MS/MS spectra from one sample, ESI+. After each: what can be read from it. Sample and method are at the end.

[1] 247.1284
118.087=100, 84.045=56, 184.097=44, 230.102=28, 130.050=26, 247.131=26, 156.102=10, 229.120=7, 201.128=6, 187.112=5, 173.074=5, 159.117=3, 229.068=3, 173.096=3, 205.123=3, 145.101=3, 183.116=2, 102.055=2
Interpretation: Composition C10H19N2O5+; not identified further. Class: Carboxylic acids and derivatives. Elutes at 1.1 min.
Annotated peaks: 84.045 = C4H6NO+ loss of C6H13NO4 | 118.087 = C5H12NO2+ loss of C5H7NO3 | 130.050 = C5H8NO3+ loss of C5H11NO2 | 156.102 = C8H14NO2+ loss of C2H5NO3 | 184.097 = C9H14NO3+ loss of CH5NO2 | 230.102 = C10H16NO5+ loss of NH3 | 247.131 = C10H19N2O5+ (precursor)

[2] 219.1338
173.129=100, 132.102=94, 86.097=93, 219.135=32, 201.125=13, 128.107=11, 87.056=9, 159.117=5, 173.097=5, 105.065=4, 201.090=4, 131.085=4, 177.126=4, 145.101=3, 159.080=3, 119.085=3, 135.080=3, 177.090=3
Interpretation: [M+H]+ of C9H18N2O4. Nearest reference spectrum Serylleucine, CC(C)CC(NC(=O)C(N)CO)C(=O)O; the fit is partial, so an isomer is as likely. (Organic acids and derivatives > Carboxylic acids and derivatives). Elutes at 1.5 min.
Annotated peaks: 86.097 = C5H12N+ loss of C4H7NO4 | 87.056 = C3H7N2O+ loss of C6H12O3 | 132.102 = C6H14NO2+ loss of C3H5NO2 | 173.129 = C8H17N2O2+ loss of CH2O2 | 201.125 = C9H17N2O3+ loss of H2O | 219.135 = C9H19N2O4+ (precursor)

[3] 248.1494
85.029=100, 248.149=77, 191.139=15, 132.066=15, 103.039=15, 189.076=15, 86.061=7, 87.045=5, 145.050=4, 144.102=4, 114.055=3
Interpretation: Level 3: CAR 4:0;O | C11H21NO5 | [M+H]+. Elutes at 0.7 min.
Annotated peaks: 85.029 = C4H5O2+ loss of C7H17NO3 | 86.061 = C4H8NO+ loss of C7H14O4 | 87.045 = C4H7O2+ loss of C7H15NO3 | 103.039 = C4H7O3+ loss of C7H15NO2 | 132.066 = C5H10NO3+ loss of C6H12O2 | 144.102 = C7H14NO2+ loss of C4H8O3 | 145.050 = C6H9O4+ loss of C5H13NO | 189.076 = C8H13O5+ loss of C3H9N | 248.149 = C11H22NO5+ (precursor)

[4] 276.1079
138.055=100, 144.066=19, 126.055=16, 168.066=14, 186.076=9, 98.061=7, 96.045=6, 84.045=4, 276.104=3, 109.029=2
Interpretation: Composition C11H18NO7+; not identified further. Class: Organooxygen compounds. Elutes at 1.1 min.
Annotated peaks: 84.045 = C4H6NO+ loss of C7H12O6 | 96.045 = C5H6NO+ loss of C6H12O6 | 98.061 = C5H8NO+ loss of C6H10O6 | 126.055 = C6H8NO2+ loss of C5H10O5 | 138.055 = C7H8NO2+ loss of C4H10O5 | 144.066 = C6H10NO3+ loss of C5H8O4 | 168.066 = C8H10NO3+ loss of C3H8O4 | 186.076 = C8H12NO4+ loss of C3H6O3

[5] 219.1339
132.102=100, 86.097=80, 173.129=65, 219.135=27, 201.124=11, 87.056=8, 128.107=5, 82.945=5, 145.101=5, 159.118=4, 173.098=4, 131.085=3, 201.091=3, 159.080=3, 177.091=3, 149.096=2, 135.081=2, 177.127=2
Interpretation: Level 3: C9H18N2O4 | [M+H]+ | Serylleucine or isomer | CC(C)CC(NC(=O)C(N)CO)C(=O)O. Elutes at 1.6 min.
Annotated peaks: 86.097 = C5H12N+ loss of C4H7NO4 | 87.056 = C3H7N2O+ loss of C6H12O3 | 132.102 = C6H14NO2+ loss of C3H5NO2 | 173.129 = C8H17N2O2+ loss of CH2O2 | 201.124 = C9H17N2O3+ loss of H2O | 219.135 = C9H19N2O4+ (precursor)

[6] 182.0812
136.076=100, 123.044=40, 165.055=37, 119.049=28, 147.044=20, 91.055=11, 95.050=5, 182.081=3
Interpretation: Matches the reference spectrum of Tyrosine. Formula C9H11NO3, ion [M+H]+, structure NC(Cc1ccc(O)cc1)C(=O)O. Elutes at 0.9 min.
Annotated peaks: 91.055 = C7H7+ loss of C2H5NO3 | 95.050 = C6H7O+ loss of C3H5NO2 | 119.049 = C8H7O+ loss of CH5NO2 | 123.044 = C7H7O2+ loss of C2H5NO | 136.076 = C8H10NO+ loss of CH2O2 | 147.044 = C9H7O2+ loss of H2O + NH3 | 165.055 = C9H9O3+ loss of NH3 | 182.081 = C9H12NO3+ (precursor)

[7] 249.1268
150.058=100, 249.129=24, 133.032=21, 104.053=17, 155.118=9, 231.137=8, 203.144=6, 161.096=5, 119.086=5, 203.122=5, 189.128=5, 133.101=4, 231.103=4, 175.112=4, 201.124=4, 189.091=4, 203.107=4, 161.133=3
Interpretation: Ion C10H21N2O3S+, likely [M+H]+ of C10H20N2O3S; structure open. Class: Carboxylic acids and derivatives. Elutes at 1.7 min.
Annotated peaks: 104.053 = C4H10NS+ loss of C6H11NO3 | 119.086 = C9H11+ loss of CH10N2O3S | 133.032 = C5H9O2S+ loss of C5H12N2O | 133.101 = C10H13+ loss of H8N2O3S | 150.058 = C5H12NO2S+ loss of C5H9NO | 155.118 = C8H15N2O+ loss of C2H6O2S | 201.124 = C9H17N2O3+ loss of CH4S | 203.122 = C9H19N2OS+ loss of CH2O2 | 249.129 = C10H21N2O3S+ (precursor)

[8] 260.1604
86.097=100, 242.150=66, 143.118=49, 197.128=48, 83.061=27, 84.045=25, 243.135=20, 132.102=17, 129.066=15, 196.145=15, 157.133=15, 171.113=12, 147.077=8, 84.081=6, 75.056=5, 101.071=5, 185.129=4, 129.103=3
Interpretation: Ion C11H22N3O4+, likely [M+H]+ of C11H21N3O4; structure open. Elutes at 1.5 min.
Structure candidates for C11H21N3O4 [M+H]+, most likely first: Gln-Ile, CCC(C)C(NC(=O)C(N)CCC(N)=O)C(=O)O 10% | Gln-Leu, CC(C)CC(NC(=O)C(N)CCC(N)=O)C(=O)O 6% | something else 84%
Annotated peaks: 75.056 = C2H7N2O+ loss of C9H15NO3 | 83.061 = C4H7N2+ loss of C7H15NO4 | 84.045 = C4H6NO+ loss of C7H16N2O3 | 84.081 = C5H10N+ loss of C6H12N2O4 | 86.097 = C5H12N+ loss of C6H10N2O4 | 101.071 = C4H9N2O+ loss of C7H13NO3 | 129.066 = C5H9N2O2+ loss of C6H13NO2 | 132.102 = C6H14NO2+ loss of C5H8N2O2 | 143.118 = C7H15N2O+ loss of C4H7NO3 | 147.077 = C5H11N2O3+ loss of C6H11NO | 157.133 = C8H17N2O+ loss of C3H5NO3 | 171.113 = C8H15N2O2+ loss of C3H7NO2 | 196.145 = C10H18N3O+ loss of CH2O2 + H2O | 197.128 = C10H17N2O2+ loss of CH5NO2 | 242.150 = C11H20N3O3+ loss of H2O | 243.135 = C11H19N2O4+ loss of NH3

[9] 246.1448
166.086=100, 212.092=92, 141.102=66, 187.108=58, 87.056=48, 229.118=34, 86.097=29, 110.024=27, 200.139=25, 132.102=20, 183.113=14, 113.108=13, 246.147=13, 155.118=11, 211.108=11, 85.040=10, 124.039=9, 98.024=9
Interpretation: Ion C10H20N3O4+, likely [M+H]+ of C10H19N3O4; structure open. Elutes at 1.7 min.
Structure candidates for C10H19N3O4 [M+H]+, most likely first: Asparaginyl-Isoleucine, CCC(C)C(NC(=O)C(N)CC(N)=O)C(=O)O 18% | Asn-Leu, CC(C)CC(NC(=O)C(N)CC(N)=O)C(=O)O 4% | something else 78%
Annotated peaks: 85.040 = C3H5N2O+ loss of C7H15NO3 | 86.097 = C5H12N+ loss of C5H8N2O4 | 87.056 = C3H7N2O+ loss of C7H13NO3 | 98.024 = C4H4NO2+ loss of C6H16N2O2 | 110.024 = C5H4NO2+ loss of C5H16N2O2 | 113.108 = C6H13N2+ loss of C4H7NO4 | 124.039 = C6H6NO2+ loss of C4H14N2O2 | 132.102 = C6H14NO2+ loss of C4H6N2O2 | 141.102 = C7H13N2O+ loss of C3H7NO3 | 155.118 = C8H15N2O+ loss of C2H5NO3 | 166.086 = C9H12NO2+ loss of CH8N2O2 | 183.113 = C9H15N2O2+ loss of CH5NO2 | 187.108 = C8H15N2O3+ loss of C2H5NO | 200.139 = C9H18N3O2+ loss of CH2O2 | 211.108 = C10H15N2O3+ loss of H2O + NH3 | 229.118 = C10H17N2O4+ loss of NH3 | 246.147 = C10H20N3O4+ (precursor)

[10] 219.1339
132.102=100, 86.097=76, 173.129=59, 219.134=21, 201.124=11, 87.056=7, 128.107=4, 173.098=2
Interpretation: C9H18N2O4, seen as [M+H]+. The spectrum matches Serylleucine, CC(C)CC(NC(=O)C(N)CO)C(=O)O (MSI level 2). A positional isomer or stereoisomer could give the same spectrum. Elutes at 1.6 min.
Annotated peaks: 86.097 = C5H12N+ loss of C4H7NO4 | 87.056 = C3H7N2O+ loss of C6H12O3 | 132.102 = C6H14NO2+ loss of C3H5NO2 | 173.129 = C8H17N2O2+ loss of CH2O2 | 201.124 = C9H17N2O3+ loss of H2O | 219.134 = C9H19N2O4+ (precursor)

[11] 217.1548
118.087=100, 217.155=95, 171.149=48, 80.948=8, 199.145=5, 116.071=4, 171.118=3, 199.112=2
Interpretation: Ion C10H21N2O3+, likely [M+H]+ of C10H20N2O3; structure open. Class: Carboxylic acids and derivatives. Elutes at 1.2 min.
Annotated peaks: 118.087 = C5H12NO2+ loss of C5H9NO | 171.149 = C9H19N2O+ loss of CH2O2 | 199.145 = C10H19N2O2+ loss of H2O | 217.155 = C10H21N2O3+ (precursor)

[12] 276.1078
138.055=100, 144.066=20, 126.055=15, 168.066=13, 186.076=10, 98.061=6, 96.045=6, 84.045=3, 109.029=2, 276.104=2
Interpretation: Composition C11H18NO7+; not identified further. Class: Organooxygen compounds. Elutes at 1.3 min.
Annotated peaks: 96.045 = C5H6NO+ loss of C6H12O6 | 98.061 = C5H8NO+ loss of C6H10O6 | 126.055 = C6H8NO2+ loss of C5H10O5 | 138.055 = C7H8NO2+ loss of C4H10O5 | 144.066 = C6H10NO3+ loss of C5H8O4 | 168.066 = C8H10NO3+ loss of C3H8O4 | 186.076 = C8H12NO4+ loss of C3H6O3

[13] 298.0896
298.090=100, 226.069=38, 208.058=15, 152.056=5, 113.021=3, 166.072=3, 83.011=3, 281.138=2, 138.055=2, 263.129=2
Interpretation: Ion C11H17NNaO7+, likely [M+Na]+ of C11H17NO7; structure open. Elutes at 1.4 min.
Structure candidates for C11H17NO7 [M+Na]+, most likely first: CC(O)=NC1C2OCC(O2)C(O)C1OC(C)C(=O)O 48% | CC(=O)NC1C2COC(O2)C(O)C1OC(C)C(=O)O 5% | something else 47%
Annotated peaks: 83.011 = C2H4NaO2+ | 113.021 = C3H6NaO3+ loss of C8H11NO4 | 138.055 = C7H8NO2+ loss of C4H9NaO5 | 152.056 = C4H10NO5+ loss of C7H7NaO2 | 166.072 = C5H12NO5+ loss of C6H5NaO2 | 208.058 = C8H11NNaO4+ loss of C3H6O3 | 226.069 = C8H13NNaO5+ loss of C3H4O2 | 298.090 = C11H17NNaO7+ (precursor)

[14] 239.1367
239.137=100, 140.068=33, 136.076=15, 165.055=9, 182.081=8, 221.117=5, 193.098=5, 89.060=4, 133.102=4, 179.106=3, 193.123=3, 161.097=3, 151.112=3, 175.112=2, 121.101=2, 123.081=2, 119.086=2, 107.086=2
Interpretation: Ion C10H20N2NaO3+, likely [M+Na]+ of C10H20N2O3; structure open. Class: Carboxylic acids and derivatives. This ion alone may not settle the call. Elutes at 1.2 min.
Annotated peaks: 89.060 = C4H9O2+ loss of C6H11N2NaO | 107.086 = C8H11+ loss of C2H9N2NaO3 | 119.086 = C9H11+ loss of CH9N2NaO3 | 121.101 = C9H13+ loss of CH7N2NaO3 | 123.081 = C8H11O+ loss of C2H9N2NaO2 | 136.076 = C8H10NO+ loss of C2H10NNaO2 | 140.068 = C5H11NNaO2+ loss of C5H9NO | 151.112 = C10H15O+ loss of H5N2NaO2 | 239.137 = C10H20N2NaO3+ (precursor)

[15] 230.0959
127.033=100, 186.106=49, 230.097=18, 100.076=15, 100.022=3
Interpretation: Neutral formula C9H15N3O2S ([M+H]+); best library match Ergothioneine, SMILES C[N+](C)(C)C(Cc1c[nH]c(=S)[nH]1)C(=O)[O-]. Compound class: Carboxylic acids and derivatives. Elutes at 0.8 min.
Annotated peaks: 100.022 = C4H6NS+ loss of C5H10N2O2 | 127.033 = C5H7N2S+ loss of C4H9NO2 | 186.106 = C8H16N3S+ loss of CO2 | 230.097 = C9H16N3O2S+ (precursor)

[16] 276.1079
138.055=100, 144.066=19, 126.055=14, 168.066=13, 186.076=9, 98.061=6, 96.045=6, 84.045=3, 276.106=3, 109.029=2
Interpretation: Composition C11H18NO7+; not identified further. Elutes at 1.2 min.
Annotated peaks: 96.045 = C5H6NO+ loss of C6H12O6 | 98.061 = C5H8NO+ loss of C6H10O6 | 126.055 = C6H8NO2+ loss of C5H10O5 | 138.055 = C7H8NO2+ loss of C4H10O5 | 144.066 = C6H10NO3+ loss of C5H8O4 | 168.066 = C8H10NO3+ loss of C3H8O4 | 186.076 = C8H12NO4+ loss of C3H6O3 | 276.106 = C11H18NO7+ (precursor)

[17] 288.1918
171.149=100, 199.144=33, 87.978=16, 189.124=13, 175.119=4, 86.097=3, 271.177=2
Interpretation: Ion C13H26N3O4+, likely [M+H]+ of C13H25N3O4; structure open. Elutes at 1.2 min.
Structure candidates for C13H25N3O4 [M+H]+, most likely first: Val-Val-Ala, CC(NC(=O)C(NC(=O)C(N)C(C)C)C(C)C)C(=O)O 19% | something else 81%
Annotated peaks: 171.149 = C9H19N2O+ loss of C4H7NO3 | 189.124 = C8H17N2O3+ loss of C5H9NO | 199.144 = C10H19N2O2+ loss of C3H7NO2

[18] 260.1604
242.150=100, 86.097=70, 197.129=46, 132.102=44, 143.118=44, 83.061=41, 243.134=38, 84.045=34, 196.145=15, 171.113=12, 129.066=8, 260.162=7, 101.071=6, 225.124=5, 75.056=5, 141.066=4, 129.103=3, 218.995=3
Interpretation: Ion C11H22N3O4+, likely [M+H]+ of C11H21N3O4; structure open. Class: Carboxylic acids and derivatives. Elutes at 1.7 min.
Structure candidates for C11H21N3O4 [M+H]+, most likely first: Gln-Ile, CCC(C)C(NC(=O)C(N)CCC(N)=O)C(=O)O 10% | Gln-Leu, CC(C)CC(NC(=O)C(N)CCC(N)=O)C(=O)O 6% | something else 84%
Annotated peaks: 75.056 = C2H7N2O+ loss of C9H15NO3 | 83.061 = C4H7N2+ loss of C7H15NO4 | 84.045 = C4H6NO+ loss of C7H16N2O3 | 86.097 = C5H12N+ loss of C6H10N2O4 | 101.071 = C4H9N2O+ loss of C7H13NO3 | 129.066 = C5H9N2O2+ loss of C6H13NO2 | 132.102 = C6H14NO2+ loss of C5H8N2O2 | 141.066 = C6H9N2O2+ loss of C5H13NO2 | 143.118 = C7H15N2O+ loss of C4H7NO3 | 171.113 = C8H15N2O2+ loss of C3H7NO2 | 196.145 = C10H18N3O+ loss of CH2O2 + H2O | 197.129 = C10H17N2O2+ loss of CH5NO2 | 225.124 = C11H17N2O3+ loss of H2O + NH3 | 242.150 = C11H20N3O3+ loss of H2O | 243.134 = C11H19N2O4+ loss of NH3 | 260.162 = C11H22N3O4+ (precursor)

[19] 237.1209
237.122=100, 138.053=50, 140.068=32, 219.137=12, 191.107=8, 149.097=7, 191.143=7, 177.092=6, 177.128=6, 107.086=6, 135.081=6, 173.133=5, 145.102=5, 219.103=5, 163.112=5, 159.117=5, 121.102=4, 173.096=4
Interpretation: Ion C10H18N2NaO3+, likely [M+Na]+ of C10H18N2O3; structure open. Class: Carboxylic acids and derivatives. Elutes at 1.1 min.
Annotated peaks: 107.086 = C8H11+ loss of C2H7N2NaO3 | 121.102 = C9H13+ loss of CH5N2NaO3 | 135.081 = C9H11O+ loss of CH7N2NaO2 | 138.053 = C5H9NNaO2+ loss of C5H9NO | 140.068 = C5H11NNaO2+ loss of C5H7NO | 149.097 = C10H13O+ loss of H5N2NaO2 | 237.122 = C10H18N2NaO3+ (precursor)

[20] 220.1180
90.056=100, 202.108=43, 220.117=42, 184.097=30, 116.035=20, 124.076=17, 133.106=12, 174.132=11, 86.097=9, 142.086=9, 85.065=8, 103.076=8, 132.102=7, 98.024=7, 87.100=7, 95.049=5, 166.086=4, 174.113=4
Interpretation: Level 2: pantothenic acid | C9H17NO5 | [M+H]+ | N(CCC(=O)O)C(=O)C(O)C(C)(C)CO. (Organic oxygen compounds > Organooxygen compounds). Elutes at 1.7 min.
Annotated peaks: 85.065 = C5H9O+ loss of C4H9NO4 | 86.097 = C5H12N+ loss of C4H6O5 | 90.056 = C3H8NO2+ loss of C6H10O3 | 95.049 = C6H7O+ loss of C3H11NO4 | 98.024 = C4H4NO2+ loss of C5H14O3 | 103.076 = C5H11O2+ (*C(O)C(C)(C)CO) | 116.035 = C4H6NO3+ (*C(=O)NCCC(=O)O) | 124.076 = C7H10NO+ loss of C2H8O4 | 142.086 = C7H12NO2+ loss of C2H6O3 | 166.086 = C9H12NO2+ loss of 3 H2O | 174.113 = C8H16NO3+ loss of CH2O2 | 184.097 = C9H14NO3+ loss of 2 H2O | 202.108 = C9H16NO4+ loss of H2O | 220.117 = C9H18NO5+ (precursor)

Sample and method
Source given for the study: environmental samples
Acquired on: Q Exactive
Study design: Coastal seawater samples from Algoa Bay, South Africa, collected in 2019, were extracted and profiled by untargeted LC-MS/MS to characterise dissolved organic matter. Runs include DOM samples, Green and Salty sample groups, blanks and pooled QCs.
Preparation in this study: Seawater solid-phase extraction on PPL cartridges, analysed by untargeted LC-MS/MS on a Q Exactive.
Extract: PPL solid-phase extraction
Material: coastal sea water DOM
Data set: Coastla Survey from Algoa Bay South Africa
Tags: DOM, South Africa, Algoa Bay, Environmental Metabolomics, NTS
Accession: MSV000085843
